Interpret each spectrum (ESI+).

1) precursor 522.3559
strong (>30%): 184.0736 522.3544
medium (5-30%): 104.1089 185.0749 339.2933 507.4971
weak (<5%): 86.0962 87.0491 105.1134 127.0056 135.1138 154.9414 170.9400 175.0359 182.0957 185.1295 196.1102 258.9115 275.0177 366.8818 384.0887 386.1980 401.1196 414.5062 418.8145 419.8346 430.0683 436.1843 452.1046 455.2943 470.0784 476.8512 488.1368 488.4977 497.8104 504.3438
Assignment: Composition C26H53NO7P+; not identified further. Confidence 0.99. Retention 7.5 min.
Peak assignments: 86.0962 C5H12N+ | 175.0359 C3H12O6P+ | 182.0957 C13H12N+ | 184.0736 C5H15NO4P+ | 455.2943 C25H44O5P+ (CH9NO2 lost) | 504.3438 C26H51NO6P+ (H2O lost) | 522.3544 precursor

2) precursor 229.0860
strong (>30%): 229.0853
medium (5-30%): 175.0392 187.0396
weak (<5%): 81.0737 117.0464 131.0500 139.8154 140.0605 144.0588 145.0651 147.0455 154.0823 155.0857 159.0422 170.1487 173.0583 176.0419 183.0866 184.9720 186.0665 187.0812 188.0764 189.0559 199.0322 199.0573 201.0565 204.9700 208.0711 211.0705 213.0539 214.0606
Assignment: Ion C14H13O3+, likely [M+H]+ of C14H12O3; structure open. Confidence 0.94. Retention 7.6 min.
Peak assignments: 131.0500 C9H7O+ (C5H6O2 lost) | 145.0651 C10H9O+ (C4H4O2 lost) | 155.0857 C12H11+ (C2H2O3 lost) | 173.0583 C11H9O2+ (C3H4O lost) | 175.0392 C10H7O3+ (C4H6 lost) | 187.0396 C11H7O3+ (C3H6 lost) | 189.0559 C11H9O3+ (C3H4 lost) | 213.0539 C13H9O3+ (CH4 lost) | 229.0853 precursor
Possible structures for C14H12O3 [M+H]+ (probability): Seselin, CC1(C)C=Cc2c(ccc3ccc(=O)oc23)O1 19% | Xanthyletin, CC1(C)C=Cc2cc3ccc(=O)oc3cc2O1 11% | not listed 70%

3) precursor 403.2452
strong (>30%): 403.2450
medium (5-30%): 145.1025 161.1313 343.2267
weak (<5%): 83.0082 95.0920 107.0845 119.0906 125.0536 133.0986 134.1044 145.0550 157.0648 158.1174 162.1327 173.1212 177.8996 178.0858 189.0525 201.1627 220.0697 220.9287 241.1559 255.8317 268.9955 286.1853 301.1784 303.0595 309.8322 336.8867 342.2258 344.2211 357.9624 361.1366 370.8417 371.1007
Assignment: Ion C22H36NaO5+, likely [M+Na]+ of C22H36O5; structure open. Confidence 0.92. Retention 7.6 min.
Peak assignments: 107.0845 C8H11+ | 145.1025 C11H13+ | 157.0648 C11H9O+ | 189.0525 C9H10NaO3+ | 241.1559 C15H22NaO+ | 403.2450 precursor

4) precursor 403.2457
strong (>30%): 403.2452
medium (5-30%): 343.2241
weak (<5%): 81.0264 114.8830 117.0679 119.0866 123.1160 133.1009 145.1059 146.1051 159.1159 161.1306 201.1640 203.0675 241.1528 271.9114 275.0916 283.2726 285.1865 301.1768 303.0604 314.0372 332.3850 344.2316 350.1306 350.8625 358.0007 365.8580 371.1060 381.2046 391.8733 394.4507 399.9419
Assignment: Ion C22H36NaO5+, likely [M+Na]+ of C22H36O5; structure open. Confidence 0.93. Retention 7.6 min.
Peak assignments: 119.0866 C9H11+ | 123.1160 C9H15+ | 133.1009 C10H13+ | 159.1159 C12H15+ | 201.1640 C15H21+ | 203.0675 C10H12NaO3+ | 285.1865 C19H25O2+ | 343.2241 C20H32NaO3+ (C2H4O2 lost) | 403.2452 precursor

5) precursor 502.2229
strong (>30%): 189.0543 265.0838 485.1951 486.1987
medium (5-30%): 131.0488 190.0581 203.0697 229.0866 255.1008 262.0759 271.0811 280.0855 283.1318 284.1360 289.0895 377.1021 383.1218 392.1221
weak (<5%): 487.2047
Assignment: Composition C30H32NO6+; not identified further. Likely class: Coumarins and derivatives. Confidence 1.00. Retention 7.8 min.
Peak assignments: 131.0488 C9H7O+ | 189.0543 C11H9O3+ | 203.0697 C12H11O3+ | 229.0866 C14H13O3+ | 255.1008 C16H15O3+ | 265.0838 C17H13O3+ | 283.1318 C18H19O3+ | 377.1021 C22H17O6+ | 485.1951 C30H29O6+ (NH3 lost)

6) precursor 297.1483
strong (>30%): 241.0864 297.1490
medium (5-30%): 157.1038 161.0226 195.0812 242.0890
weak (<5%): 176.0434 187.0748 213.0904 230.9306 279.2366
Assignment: Composition C19H21O3+; not identified further. Confidence 1.00. Retention 7.9 min.
Peak assignments: 161.0226 C9H5O3+ | 187.0748 C12H11O2+ | 195.0812 C14H11O+ | 213.0904 C14H13O2+ (C5H8O lost) | 241.0864 C15H13O3+ (C4H8 lost) | 297.1490 precursor
Possible structures for C19H20O3 [M+H]+ (probability): CC(C)=CCc1c2c(cc3ccc(=O)oc13)C=CC(C)(C)O2 34% | CC(C)=CCc1cc2cc3c(cc2oc1=O)OC(C)(C)C=C3 10% | not listed 56%

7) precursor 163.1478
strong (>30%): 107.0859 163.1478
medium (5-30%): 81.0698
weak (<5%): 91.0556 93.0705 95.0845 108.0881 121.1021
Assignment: Composition C12H19+; not identified further. Confidence 1.00. Retention 7.9 min.
Peak assignments: 81.0698 C6H9+ (C6H10 lost) | 93.0705 C7H9+ (C5H10 lost) | 95.0845 C7H11+ (C5H8 lost) | 107.0859 C8H11+ (C4H8 lost) | 121.1021 C9H13+ (C3H6 lost) | 163.1478 precursor

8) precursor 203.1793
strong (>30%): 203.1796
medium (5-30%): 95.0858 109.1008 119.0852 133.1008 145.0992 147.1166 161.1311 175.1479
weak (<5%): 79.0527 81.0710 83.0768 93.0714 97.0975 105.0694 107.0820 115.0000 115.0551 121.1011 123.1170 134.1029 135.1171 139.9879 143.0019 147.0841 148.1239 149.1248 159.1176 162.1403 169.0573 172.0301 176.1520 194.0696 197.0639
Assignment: Composition C15H23+; not identified further. Confidence 1.00. Retention 7.9 min.
Peak assignments: 79.0527 C6H7+ | 81.0710 C6H9+ | 95.0858 C7H11+ | 105.0694 C8H9+ (C7H14 lost) | 109.1008 C8H13+ (C7H10 lost) | 119.0852 C9H11+ (C6H12 lost) | 121.1011 C9H13+ (C6H10 lost) | 123.1170 C9H15+ (C6H8 lost) | 133.1008 C10H13+ (C5H10 lost) | 135.1171 C10H15+ (C5H8 lost) | 147.1166 C11H15+ (C4H8 lost) | 159.1176 C12H15+ (C3H8 lost) | 161.1311 C12H17+ (C3H6 lost) | 175.1479 C13H19+ (C2H4 lost) | 203.1796 precursor

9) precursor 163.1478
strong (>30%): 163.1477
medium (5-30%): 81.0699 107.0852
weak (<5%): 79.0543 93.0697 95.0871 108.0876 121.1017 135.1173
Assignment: Composition C12H19+; not identified further. Confidence 1.00. Retention 8.0 min.
Peak assignments: 79.0543 C6H7+ (C6H12 lost) | 81.0699 C6H9+ (C6H10 lost) | 93.0697 C7H9+ (C5H10 lost) | 107.0852 C8H11+ (C4H8 lost) | 121.1017 C9H13+ (C3H6 lost) | 135.1173 C10H15+ (C2H4 lost) | 163.1477 precursor

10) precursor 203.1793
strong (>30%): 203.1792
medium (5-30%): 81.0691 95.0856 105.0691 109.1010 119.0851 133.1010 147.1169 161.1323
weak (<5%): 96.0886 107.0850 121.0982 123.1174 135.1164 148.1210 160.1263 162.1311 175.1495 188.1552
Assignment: Composition C15H23+; not identified further. Confidence 1.00. Retention 8.0 min.
Peak assignments: 81.0691 C6H9+ | 95.0856 C7H11+ | 105.0691 C8H9+ (C7H14 lost) | 107.0850 C8H11+ (C7H12 lost) | 109.1010 C8H13+ (C7H10 lost) | 119.0851 C9H11+ (C6H12 lost) | 123.1174 C9H15+ (C6H8 lost) | 133.1010 C10H13+ (C5H10 lost) | 135.1164 C10H15+ (C5H8 lost) | 147.1169 C11H15+ (C4H8 lost) | 161.1323 C12H17+ (C3H6 lost) | 175.1495 C13H19+ (C2H4 lost) | 203.1792 precursor

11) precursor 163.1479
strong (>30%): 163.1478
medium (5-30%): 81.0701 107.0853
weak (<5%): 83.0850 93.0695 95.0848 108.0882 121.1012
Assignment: Composition C12H19+; not identified further. Confidence 1.00. Retention 8.0 min.
Peak assignments: 81.0701 C6H9+ (C6H10 lost) | 83.0850 C6H11+ (C6H8 lost) | 93.0695 C7H9+ (C5H10 lost) | 95.0848 C7H11+ (C5H8 lost) | 107.0853 C8H11+ (C4H8 lost) | 121.1012 C9H13+ (C3H6 lost) | 163.1478 precursor

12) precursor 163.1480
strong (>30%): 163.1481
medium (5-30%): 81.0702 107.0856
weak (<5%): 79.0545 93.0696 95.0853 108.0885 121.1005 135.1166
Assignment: Composition C12H19+; not identified further. Confidence 1.00. Retention 8.0 min.
Peak assignments: 79.0545 C6H7+ (C6H12 lost) | 81.0702 C6H9+ (C6H10 lost) | 93.0696 C7H9+ (C5H10 lost) | 95.0853 C7H11+ (C5H8 lost) | 107.0856 C8H11+ (C4H8 lost) | 121.1005 C9H13+ (C3H6 lost) | 135.1166 C10H15+ (C2H4 lost) | 163.1481 precursor

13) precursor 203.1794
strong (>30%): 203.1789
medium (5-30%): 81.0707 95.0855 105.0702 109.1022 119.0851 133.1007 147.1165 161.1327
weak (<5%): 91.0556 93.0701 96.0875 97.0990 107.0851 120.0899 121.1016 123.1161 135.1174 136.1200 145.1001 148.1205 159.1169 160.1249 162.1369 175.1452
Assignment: Composition C15H23+; not identified further. Confidence 1.00. Retention 8.0 min.
Peak assignments: 81.0707 C6H9+ | 93.0701 C7H9+ | 95.0855 C7H11+ | 105.0702 C8H9+ (C7H14 lost) | 107.0851 C8H11+ (C7H12 lost) | 109.1022 C8H13+ (C7H10 lost) | 119.0851 C9H11+ (C6H12 lost) | 121.1016 C9H13+ (C6H10 lost) | 123.1161 C9H15+ (C6H8 lost) | 133.1007 C10H13+ (C5H10 lost) | 135.1174 C10H15+ (C5H8 lost) | 145.1001 C11H13+ (C4H10 lost) | 147.1165 C11H15+ (C4H8 lost) | 159.1169 C12H15+ (C3H8 lost) | 161.1327 C12H17+ (C3H6 lost) | 203.1789 precursor

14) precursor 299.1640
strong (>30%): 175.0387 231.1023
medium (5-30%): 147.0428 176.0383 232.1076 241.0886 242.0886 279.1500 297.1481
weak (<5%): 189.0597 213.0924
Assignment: Ion C19H23O3+, likely [M+H]+ of C19H22O3; structure open. Confidence 0.93. Retention 8.1 min.
Peak assignments: 147.0428 C9H7O2+ | 175.0387 C10H7O3+ | 213.0924 C14H13O2+ (C5H10O lost) | 231.1023 C14H15O3+ (C5H8 lost)
Possible structures for C19H22O3 [M+H]+ (probability): 8-(3',3'-dimethylallyl)-7-(3',3'-dimethylallyloxy)coumarin, CC(C)=CCOc1ccc2ccc(=O)oc2c1CC=C(C)C 31% | 7-(3-methylbut-2-enoxy)-6-(3-methylbut-2-enyl)chromen-2-one, CC(C)=CCOc1cc2oc(=O)ccc2cc1CC=C(C)C 4% | not listed 65%

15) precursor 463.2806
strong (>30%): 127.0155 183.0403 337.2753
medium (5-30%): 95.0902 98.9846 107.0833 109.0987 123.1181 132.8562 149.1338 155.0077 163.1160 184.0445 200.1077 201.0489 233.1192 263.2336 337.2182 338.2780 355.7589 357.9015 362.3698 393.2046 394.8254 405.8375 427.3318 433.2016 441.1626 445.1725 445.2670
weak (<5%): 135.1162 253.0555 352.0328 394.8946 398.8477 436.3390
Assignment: Ion C23H44O7P+, likely [M+H]+ of C23H43O7P; structure open. Likely class: Glycerophospholipids. Confidence 0.91. Retention 8.2 min.
Peak assignments: 98.9846 H4O4P+ | 123.1181 C9H15+ | 127.0155 C2H8O4P+ | 135.1162 C10H15+ | 183.0403 C5H12O5P+ | 337.2753 C21H37O3+ | 393.2046 C18H34O7P+ (C5H10 lost) | 445.2670 C23H42O6P+ (H2O lost)
Possible structures for C23H43O7P [M+H]+ (probability): CCCCCC=CCC=CCCCCCCCC(=O)OCC(O)COP(=O)(O)OCC 50% | CCCCCC=CCC=CCCCCCCCC(=O)OC(CO)COP(=O)(O)OCC (in silico) 3% | not listed 47%

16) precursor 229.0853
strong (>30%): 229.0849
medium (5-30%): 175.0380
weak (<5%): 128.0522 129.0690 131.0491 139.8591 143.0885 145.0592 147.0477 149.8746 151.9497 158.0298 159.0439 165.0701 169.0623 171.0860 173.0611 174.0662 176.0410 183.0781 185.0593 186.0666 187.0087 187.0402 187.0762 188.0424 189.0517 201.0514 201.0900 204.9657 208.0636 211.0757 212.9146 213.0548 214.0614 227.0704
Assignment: Composition C14H13O3+; not identified further. Confidence 1.00. Retention 8.2 min.
Peak assignments: 129.0690 C10H9+ | 131.0491 C9H7O+ (C5H6O2 lost) | 159.0439 C10H7O2+ (C4H6O lost) | 165.0701 C13H9+ (CH2O2 + H2O lost) | 173.0611 C11H9O2+ (C3H4O lost) | 175.0380 C10H7O3+ (C4H6 lost) | 185.0593 C12H9O2+ (C2H4O lost) | 187.0402 C11H7O3+ (C3H6 lost) | 187.0762 C12H11O2+ (C2H2O lost) | 201.0900 C13H13O2+ (CO lost) | 211.0757 C14H11O2+ (H2O lost) | 213.0548 C13H9O3+ (CH4 lost) | 229.0849 precursor

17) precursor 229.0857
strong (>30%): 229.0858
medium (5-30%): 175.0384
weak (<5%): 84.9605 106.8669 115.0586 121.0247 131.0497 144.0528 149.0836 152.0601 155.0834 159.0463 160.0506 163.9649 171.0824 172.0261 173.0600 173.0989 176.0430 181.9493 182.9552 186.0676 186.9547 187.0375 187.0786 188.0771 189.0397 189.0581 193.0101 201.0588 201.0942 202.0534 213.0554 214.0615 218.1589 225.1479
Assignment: Composition C14H13O3+; not identified further. Confidence 0.98. Retention 8.7 min.
Peak assignments: 131.0497 C9H7O+ (C5H6O2 lost) | 173.0600 C11H9O2+ (C3H4O lost) | 175.0384 C10H7O3+ (C4H6 lost) | 187.0375 C11H7O3+ (C3H6 lost) | 213.0554 C13H9O3+ (CH4 lost) | 229.0858 precursor

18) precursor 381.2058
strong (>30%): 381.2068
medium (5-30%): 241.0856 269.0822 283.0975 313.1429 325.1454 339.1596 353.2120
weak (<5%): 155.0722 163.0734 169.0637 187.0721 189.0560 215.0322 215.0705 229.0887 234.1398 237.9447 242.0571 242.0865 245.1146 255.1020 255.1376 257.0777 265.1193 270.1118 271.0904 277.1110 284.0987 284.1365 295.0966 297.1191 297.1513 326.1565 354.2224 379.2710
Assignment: Level 3: C24H28O4 | [M+H]+ | Clausarin or isomer | CC1(C)C=Cc2c(c(C(C)(C)C=C)c3oc(=O)c(C(C)(C)C=C)cc3c2O)O1. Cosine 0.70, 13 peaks. Retention 8.8 min.
Peak assignments: 241.0856 C15H13O3+ | 245.1146 C15H17O3+ | 255.1020 C16H15O3+ | 269.0822 C16H13O4+ | 283.0975 C17H15O4+ (C7H14 lost) | 313.1429 C19H21O4+ (C5H8 lost) | 325.1454 C20H21O4+ (C4H8 lost) | 339.1596 C21H23O4+ (C3H6 lost) | 353.2120 C23H29O3+ (CO lost) | 381.2068 precursor

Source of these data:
Organism or sample type: Citrus sinensis
Acquired on: maXis 4G
Preparation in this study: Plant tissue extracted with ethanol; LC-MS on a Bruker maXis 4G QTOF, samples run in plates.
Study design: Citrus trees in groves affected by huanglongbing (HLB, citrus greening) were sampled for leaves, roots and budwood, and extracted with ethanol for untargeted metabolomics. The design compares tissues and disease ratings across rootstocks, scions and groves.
Sample: strain: Parson Brown; hlb disease rating: 3.5; material: Roots; genotype: rootstock: Sour Orange; health: Sick
Study: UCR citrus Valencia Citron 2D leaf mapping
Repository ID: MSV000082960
